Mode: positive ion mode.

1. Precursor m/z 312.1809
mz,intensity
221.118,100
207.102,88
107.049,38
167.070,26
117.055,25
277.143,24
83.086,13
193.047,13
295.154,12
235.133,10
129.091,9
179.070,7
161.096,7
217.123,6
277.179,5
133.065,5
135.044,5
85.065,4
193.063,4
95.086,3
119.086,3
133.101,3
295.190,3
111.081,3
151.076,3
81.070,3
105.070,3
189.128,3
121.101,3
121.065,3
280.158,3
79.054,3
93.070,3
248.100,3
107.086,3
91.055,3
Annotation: The ion is C16H26NO5+. Estimated probability 0.99. Elutes at 516 s.
Assigned peaks: 295.154 C16H23O5+ (NH3 lost) | 277.143 C16H21O4+ (H2O + NH3 lost) | 235.133 C14H19O3+ (C2H7NO2 lost) | 221.118 C13H17O3+ (C3H9NO2 lost) | 217.123 C14H17O2+ (C2H9NO3 lost) | 207.102 C12H15O3+ (C4H11NO2 lost) | 179.070 C10H11O3+ (C6H15NO2 lost) | 167.070 C9H11O3+ (C7H15NO2 lost) | 161.096 C11H13O+ (C5H13NO4 lost) | 135.044 C8H7O2+ (C8H19NO3 lost) | 133.065 C9H9O+ (C7H17NO4 lost) | 129.091 C7H13O2+ (C9H13NO3 lost) | 117.055 C5H9O3+ (C11H17NO2 lost) | 107.049 C7H7O+ | 85.065 C5H9O+ | 83.086 C6H11+

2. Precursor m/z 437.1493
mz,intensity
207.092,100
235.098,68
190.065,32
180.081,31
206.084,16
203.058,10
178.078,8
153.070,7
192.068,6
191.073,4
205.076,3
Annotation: [M+H]+, C22H21ClN6O2, c1cc(-c2ccccc2-c2nn[nH]n2)ccc1Cn1c(CCCC)nc(Cl)c1C(=O)O, Losartan carboxylic acid [level 2] A positional isomer or stereoisomer could give the same spectrum. Compound class: Benzenoids > Benzene and substituted derivatives. Elutes at 519 s.
Assigned peaks: 235.098 C14H11N4+ (piece *Cc1ccc(-c2ccccc2-c2nn[nH]n2)cc1) | 207.092 C14H11N2+ | 206.084 C14H10N2+• | 205.076 C14H9N2+ | 203.058 C8H12ClN2O2+ (piece *n1c(CCCC)nc(Cl)c1C(=O)O) | 190.065 C14H8N+ | 180.081 C13H10N+ | 153.070 C12H9+

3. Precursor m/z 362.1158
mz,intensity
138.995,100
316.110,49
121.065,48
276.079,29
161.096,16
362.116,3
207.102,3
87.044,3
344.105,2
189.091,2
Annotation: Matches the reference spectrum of bezafibrate. Formula C19H20ClNO4, ion [M+H]+, structure CC(C)(Oc1ccc(CCNC(=O)c2ccc(Cl)cc2)cc1)C(=O)O. Belongs to Benzenoids > Benzene and substituted derivatives. Elutes at 526 s.
Assigned peaks: 362.116 precursor | 344.105 C19H19ClNO3+ (H2O lost) | 316.110 C18H19ClNO2+ (CH2O2 lost) | 276.079 C15H15ClNO2+ (piece *Oc1ccc(CCNC(=O)c2ccc(Cl)cc2)cc1) | 207.102 C12H15O3+ (piece *CCc1ccc(OC(C)(C)C(=O)O)cc1) | 161.096 C11H13O+ | 138.995 C7H4ClO+ (piece *C(=O)c1ccc(Cl)cc1) | 121.065 C8H9O+ | 87.044 C4H7O2+ (piece *C(C)(C)C(=O)O)

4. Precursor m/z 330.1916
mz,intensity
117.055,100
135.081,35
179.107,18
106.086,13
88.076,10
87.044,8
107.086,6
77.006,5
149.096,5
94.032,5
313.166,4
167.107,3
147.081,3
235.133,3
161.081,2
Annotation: The ion is C16H28NO6+. Estimated probability 1.00. Elutes at 519 s.
Assigned peaks: 179.107 C11H15O2+ (C5H13NO4 lost) | 149.096 C10H13O+ (C6H15NO5 lost) | 135.081 C9H11O+ (C7H17NO5 lost) | 117.055 C5H9O3+ | 107.086 C8H11+ | 87.044 C4H7O2+

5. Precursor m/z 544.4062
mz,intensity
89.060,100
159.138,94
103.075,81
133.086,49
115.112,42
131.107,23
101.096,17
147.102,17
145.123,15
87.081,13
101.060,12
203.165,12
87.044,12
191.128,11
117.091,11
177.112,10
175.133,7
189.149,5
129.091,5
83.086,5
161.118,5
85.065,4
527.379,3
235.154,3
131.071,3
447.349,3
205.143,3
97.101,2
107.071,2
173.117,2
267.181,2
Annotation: C26H58NO10+; most likely C26H54O10 as [M+NH4]+. No structure assigned. Class: Organooxygen compounds. Estimated probability 0.99. Elutes at 524 s.
Assigned peaks: 203.165 C11H23O3+ | 191.128 C9H19O4+ | 189.149 C10H21O3+ | 177.112 C8H17O4+ | 175.133 C9H19O3+ | 161.118 C8H17O3+ | 159.138 C9H19O2+ | 147.102 C7H15O3+ | 145.123 C8H17O2+ | 131.107 C7H15O2+ | 129.091 C7H13O2+ | 117.091 C6H13O2+ | 115.112 C7H15O+ | 103.075 C5H11O2+ | 101.096 C6H13O+ | 101.060 C5H9O2+ | 89.060 C4H9O2+ | 87.081 C5H11O+ | 87.044 C4H7O2+ | 83.086 C6H11+

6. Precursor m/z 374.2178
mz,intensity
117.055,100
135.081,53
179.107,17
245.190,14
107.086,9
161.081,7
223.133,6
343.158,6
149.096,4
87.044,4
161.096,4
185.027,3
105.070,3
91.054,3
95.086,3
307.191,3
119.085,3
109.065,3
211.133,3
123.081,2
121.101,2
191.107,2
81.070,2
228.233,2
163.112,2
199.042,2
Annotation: C18H32NO7+; most likely C18H28O7 as [M+NH4]+. No structure assigned. Estimated probability 0.97. Elutes at 520 s.
Assigned peaks: 245.190 C17H25O+ (CH7NO6 lost) | 223.133 C13H19O3+ (C5H13NO4 lost) | 179.107 C11H15O2+ (C7H17NO5 lost) | 161.081 C7H13O4+ | 149.096 C10H13O+ | 135.081 C9H11O+ | 117.055 C5H9O3+ | 107.086 C8H11+ | 87.044 C4H7O2+

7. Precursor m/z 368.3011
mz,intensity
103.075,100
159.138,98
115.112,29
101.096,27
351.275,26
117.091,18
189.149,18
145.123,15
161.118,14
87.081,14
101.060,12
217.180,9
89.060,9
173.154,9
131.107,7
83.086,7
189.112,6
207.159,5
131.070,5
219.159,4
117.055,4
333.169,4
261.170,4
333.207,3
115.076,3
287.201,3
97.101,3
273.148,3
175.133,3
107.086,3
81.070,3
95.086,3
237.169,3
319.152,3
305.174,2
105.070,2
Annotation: C18H42NO6+; most likely C18H38O6 as [M+NH4]+. No structure assigned. Class: Organooxygen compounds. Estimated probability 0.91. Elutes at 530 s.
Assigned peaks: 351.275 C18H39O6+ (NH3 lost) | 207.159 C10H23O4+ (C8H19NO2 lost) | 189.149 C10H21O3+ (C8H21NO3 lost) | 189.112 C9H17O4+ (C9H25NO2 lost) | 173.154 C10H21O2+ (C8H21NO4 lost) | 161.118 C8H17O3+ | 159.138 C9H19O2+ | 145.123 C8H17O2+ | 131.107 C7H15O2+ | 131.070 C6H11O3+ | 117.091 C6H13O2+ | 117.055 C5H9O3+ | 115.112 C7H15O+ | 103.075 C5H11O2+ | 101.096 C6H13O+ | 101.060 C5H9O2+ | 89.060 C4H9O2+ | 87.081 C5H11O+ | 83.086 C6H11+

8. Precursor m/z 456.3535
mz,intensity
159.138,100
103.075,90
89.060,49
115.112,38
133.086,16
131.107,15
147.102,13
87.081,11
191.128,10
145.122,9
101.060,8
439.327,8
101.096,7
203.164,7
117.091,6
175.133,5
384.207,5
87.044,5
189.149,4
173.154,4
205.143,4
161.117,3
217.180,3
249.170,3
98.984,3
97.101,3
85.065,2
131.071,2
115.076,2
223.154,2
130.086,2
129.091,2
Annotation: C22H50NO8+; most likely C22H46O8 as [M+NH4]+. No structure assigned. Class: Organooxygen compounds. Estimated probability 0.94. Elutes at 528 s.
Assigned peaks: 439.327 C22H47O8+ (NH3 lost) | 203.164 C11H23O3+ | 191.128 C9H19O4+ | 189.149 C10H21O3+ | 175.133 C9H19O3+ | 159.138 C9H19O2+ | 147.102 C7H15O3+ | 145.122 C8H17O2+ | 131.107 C7H15O2+ | 117.091 C6H13O2+ | 115.112 C7H15O+ | 103.075 C5H11O2+ | 101.096 C6H13O+ | 101.060 C5H9O2+ | 89.060 C4H9O2+ | 87.081 C5H11O+ | 87.044 C4H7O2+

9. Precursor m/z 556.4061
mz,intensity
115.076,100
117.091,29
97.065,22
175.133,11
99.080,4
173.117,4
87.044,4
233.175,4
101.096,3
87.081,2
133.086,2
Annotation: C27H58NO10+; most likely C27H54O10 as [M+NH4]+. No structure assigned. Estimated probability 0.97. Elutes at 526 s.
Assigned peaks: 175.133 C9H19O3+ | 173.117 C9H17O3+ | 117.091 C6H13O2+ | 115.076 C6H11O2+ | 99.080 C6H11O+ | 97.065 C6H9O+

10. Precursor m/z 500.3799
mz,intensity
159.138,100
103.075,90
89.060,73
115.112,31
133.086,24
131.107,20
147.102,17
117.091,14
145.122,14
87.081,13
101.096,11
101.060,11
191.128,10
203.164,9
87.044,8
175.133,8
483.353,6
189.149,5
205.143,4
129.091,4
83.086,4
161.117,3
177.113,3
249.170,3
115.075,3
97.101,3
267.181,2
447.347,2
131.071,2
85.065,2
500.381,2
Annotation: C24H54NO9+; most likely C24H50O9 as [M+NH4]+. No structure assigned. Class: Organooxygen compounds. Estimated probability 0.97. Elutes at 525 s.
Assigned peaks: 500.381 precursor | 483.353 C24H51O9+ (NH3 lost) | 205.143 C10H21O4+ | 203.164 C11H23O3+ | 191.128 C9H19O4+ | 189.149 C10H21O3+ | 175.133 C9H19O3+ | 159.138 C9H19O2+ | 147.102 C7H15O3+ | 145.122 C8H17O2+ | 131.107 C7H15O2+ | 117.091 C6H13O2+ | 115.112 C7H15O+ | 103.075 C5H11O2+ | 101.096 C6H13O+ | 101.060 C5H9O2+ | 89.060 C4H9O2+ | 87.081 C5H11O+ | 87.044 C4H7O2+

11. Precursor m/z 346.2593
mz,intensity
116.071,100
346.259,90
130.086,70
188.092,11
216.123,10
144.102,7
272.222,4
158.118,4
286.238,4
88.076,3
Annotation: Best ion formula, uncertain: C18H36NO5+. Estimated probability 0.61. Elutes at 518 s.
Assigned peaks: 346.259 precursor | 272.222 C15H30NO3+ (C3H6O2 lost) | 216.123 C10H18NO4+ (C8H18O lost) | 188.092 C8H14NO4+ (C10H22O lost) | 144.102 C7H14NO2+ | 130.086 C6H12NO2+ | 116.071 C5H10NO2+

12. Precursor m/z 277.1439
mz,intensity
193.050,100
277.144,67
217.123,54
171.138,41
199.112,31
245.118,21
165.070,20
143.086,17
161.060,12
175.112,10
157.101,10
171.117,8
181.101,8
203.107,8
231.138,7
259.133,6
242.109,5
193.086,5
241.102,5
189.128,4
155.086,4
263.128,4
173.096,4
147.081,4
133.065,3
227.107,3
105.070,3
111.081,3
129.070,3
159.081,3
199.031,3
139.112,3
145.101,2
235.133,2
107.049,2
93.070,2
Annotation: The ion is C16H21O4+. Estimated probability 0.99. Elutes at 519 s.
Assigned peaks: 277.144 precursor | 263.128 C15H19O4+ (CH2 lost) | 259.133 C16H19O3+ (H2O lost) | 245.118 C15H17O3+ (CH4O lost) | 231.138 C15H19O2+ (CH2O2 lost) | 217.123 C14H17O2+ (C2H4O2 lost) | 203.107 C13H15O2+ (C3H6O2 lost) | 199.112 C14H15O+ (C2H6O3 lost) | 193.086 C11H13O3+ (C5H8O lost) | 193.050 C10H9O4+ (C6H12 lost) | 189.128 C13H17O+ (C3H4O3 lost) | 181.101 C14H13+ (C2H8O4 lost) | 175.112 C12H15O+ (C4H6O3 lost) | 173.096 C12H13O+ (C4H8O3 lost) | 171.117 C13H15+ (C3H6O4 lost) | 165.070 C13H9+ (C3H12O4 lost) | 161.060 C10H9O2+ (C6H12O2 lost) | 157.101 C12H13+ (C4H8O4 lost) | 155.086 C12H11+ (C4H10O4 lost) | 143.086 C11H11+ (C5H10O4 lost)

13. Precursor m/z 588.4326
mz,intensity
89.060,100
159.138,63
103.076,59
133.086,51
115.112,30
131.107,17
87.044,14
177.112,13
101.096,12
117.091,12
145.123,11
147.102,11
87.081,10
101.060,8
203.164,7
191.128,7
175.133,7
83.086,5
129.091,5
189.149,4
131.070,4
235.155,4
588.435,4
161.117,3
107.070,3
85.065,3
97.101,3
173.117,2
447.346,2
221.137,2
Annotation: C28H62NO11+; most likely C28H58O11 as [M+NH4]+. No structure assigned. Class: Organooxygen compounds. Estimated probability 0.96. Elutes at 523 s.
Structure candidates for C28H58O11 [M+NH4]+, most likely first: 0.10 CCC(C)COCCOCCOCCOCCOCCOCCOCCOCCOCCOCCOC(C)C | 0.05 CCCCOCCOCCOCCOCCOCCOCCOCCOCCOCCOCCOCCCC | 0.85 none of these
Assigned peaks: 588.435 precursor | 203.164 C11H23O3+ | 191.128 C9H19O4+ | 189.149 C10H21O3+ | 177.112 C8H17O4+ | 175.133 C9H19O3+ | 159.138 C9H19O2+ | 147.102 C7H15O3+ | 145.123 C8H17O2+ | 131.107 C7H15O2+ | 129.091 C7H13O2+ | 117.091 C6H13O2+ | 115.112 C7H15O+ | 103.076 C5H11O2+ | 101.096 C6H13O+ | 101.060 C5H9O2+ | 89.060 C4H9O2+ | 87.081 C5H11O+ | 87.044 C4H7O2+ | 83.086 C6H11+

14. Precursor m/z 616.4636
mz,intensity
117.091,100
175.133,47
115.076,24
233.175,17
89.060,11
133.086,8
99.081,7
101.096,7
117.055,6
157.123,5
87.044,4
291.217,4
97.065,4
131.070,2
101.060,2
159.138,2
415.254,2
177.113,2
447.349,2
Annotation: [M+NH4]+ of C30H62O11: PPG (10), CC(O)COC(C)COC(C)COC(C)COC(C)COC(C)COC(C)COC(C)COC(C)COC(C)CO, or an isomer much like it. Class: Organooxygen compounds. Estimated probability 0.94. Elutes at 531 s.
Structure candidates for C30H62O11 [M+NH4]+, most likely first: 0.47 PPG (10), CC(O)COC(C)COC(C)COC(C)COC(C)COC(C)COC(C)COC(C)COC(C)COC(C)CO | 0.10 CC(O)COC(C)COC(C)COC(C)COC(C)COCC(C)OCC(C)OCC(C)OCC(C)OCC(C)O | 0.43 none of these
Assigned peaks: 291.217 C15H31O5+ | 233.175 C12H25O4+ | 175.133 C9H19O3+ | 157.123 C9H17O2+ | 117.091 C6H13O2+ | 117.055 C5H9O3+ | 115.076 C6H11O2+ | 101.096 C6H13O+ | 99.081 C6H11O+ | 97.065 C6H9O+ | 89.060 C4H9O2+ | 87.044 C4H7O2+

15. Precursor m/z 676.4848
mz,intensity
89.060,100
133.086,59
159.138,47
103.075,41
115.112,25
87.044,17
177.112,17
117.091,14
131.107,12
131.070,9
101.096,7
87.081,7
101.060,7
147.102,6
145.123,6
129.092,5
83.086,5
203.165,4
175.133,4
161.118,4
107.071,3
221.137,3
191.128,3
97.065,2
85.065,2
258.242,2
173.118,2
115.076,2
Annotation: C32H70NO13+; most likely C32H66O13 as [M+NH4]+. No structure assigned. Class: Organooxygen compounds. Estimated probability 0.98. Elutes at 526 s.
Assigned peaks: 203.165 C11H23O3+ | 177.112 C8H17O4+ | 159.138 C9H19O2+ | 147.102 C7H15O3+ | 145.123 C8H17O2+ | 131.107 C7H15O2+ | 131.070 C6H11O3+ | 129.092 C7H13O2+ | 117.091 C6H13O2+ | 115.112 C7H15O+ | 103.075 C5H11O2+ | 101.096 C6H13O+ | 101.060 C5H9O2+ | 89.060 C4H9O2+ | 87.081 C5H11O+ | 87.044 C4H7O2+ | 83.086 C6H11+

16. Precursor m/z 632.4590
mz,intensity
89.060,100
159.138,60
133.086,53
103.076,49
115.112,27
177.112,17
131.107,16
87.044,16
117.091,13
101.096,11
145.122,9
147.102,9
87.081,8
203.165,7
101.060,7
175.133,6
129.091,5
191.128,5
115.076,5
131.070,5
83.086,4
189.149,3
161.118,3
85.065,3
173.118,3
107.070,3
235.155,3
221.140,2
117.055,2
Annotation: C30H66NO12+; most likely C30H62O12 as [M+NH4]+. No structure assigned. Class: Organooxygen compounds. Estimated probability 0.99. Elutes at 523 s.
Assigned peaks: 203.165 C11H23O3+ | 191.128 C9H19O4+ | 177.112 C8H17O4+ | 175.133 C9H19O3+ | 159.138 C9H19O2+ | 147.102 C7H15O3+ | 145.122 C8H17O2+ | 131.107 C7H15O2+ | 131.070 C6H11O3+ | 129.091 C7H13O2+ | 117.091 C6H13O2+ | 115.112 C7H15O+ | 115.076 C6H11O2+ | 103.076 C5H11O2+ | 101.096 C6H13O+ | 101.060 C5H9O2+ | 89.060 C4H9O2+ | 87.081 C5H11O+ | 87.044 C4H7O2+

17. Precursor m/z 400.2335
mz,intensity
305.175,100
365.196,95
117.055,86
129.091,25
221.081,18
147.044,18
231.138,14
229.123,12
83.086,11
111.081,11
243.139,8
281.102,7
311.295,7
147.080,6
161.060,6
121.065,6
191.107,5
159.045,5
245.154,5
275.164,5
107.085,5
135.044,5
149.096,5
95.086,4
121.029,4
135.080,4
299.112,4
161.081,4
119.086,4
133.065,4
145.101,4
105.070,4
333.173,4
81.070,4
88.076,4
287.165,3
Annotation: C20H34NO7+; most likely C20H30O7 as [M+NH4]+. No structure assigned. Estimated probability 0.93. Elutes at 531 s.
Assigned peaks: 365.196 C20H29O6+ (H2O + NH3 lost) | 305.175 C18H25O4+ (C2H9NO3 lost) | 299.112 C14H19O7+ (C6H15N lost) | 275.164 C17H23O3+ (C3H11NO4 lost) | 191.107 C12H15O2+ | 161.081 C7H13O4+ | 161.060 C10H9O2+ | 159.045 C10H7O2+ | 149.096 C10H13O+ | 147.080 C10H11O+ | 147.044 C9H7O2+ | 135.080 C9H11O+ | 135.044 C8H7O2+ | 129.091 C7H13O2+ | 121.065 C8H9O+ | 121.029 C7H5O2+ | 117.055 C5H9O3+ | 111.081 C7H11O+ | 107.085 C8H11+ | 95.086 C7H11+ | 83.086 C6H11+

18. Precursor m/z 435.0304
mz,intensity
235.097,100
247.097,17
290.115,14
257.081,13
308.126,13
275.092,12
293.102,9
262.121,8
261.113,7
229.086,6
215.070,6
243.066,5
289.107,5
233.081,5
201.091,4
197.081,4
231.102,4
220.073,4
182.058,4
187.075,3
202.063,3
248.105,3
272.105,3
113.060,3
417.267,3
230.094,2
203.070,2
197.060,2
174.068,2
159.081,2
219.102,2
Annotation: Unknown. Elutes at 529 s.

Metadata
Source given for the study: environmental samples
Instrument: Q Exactive
Preparation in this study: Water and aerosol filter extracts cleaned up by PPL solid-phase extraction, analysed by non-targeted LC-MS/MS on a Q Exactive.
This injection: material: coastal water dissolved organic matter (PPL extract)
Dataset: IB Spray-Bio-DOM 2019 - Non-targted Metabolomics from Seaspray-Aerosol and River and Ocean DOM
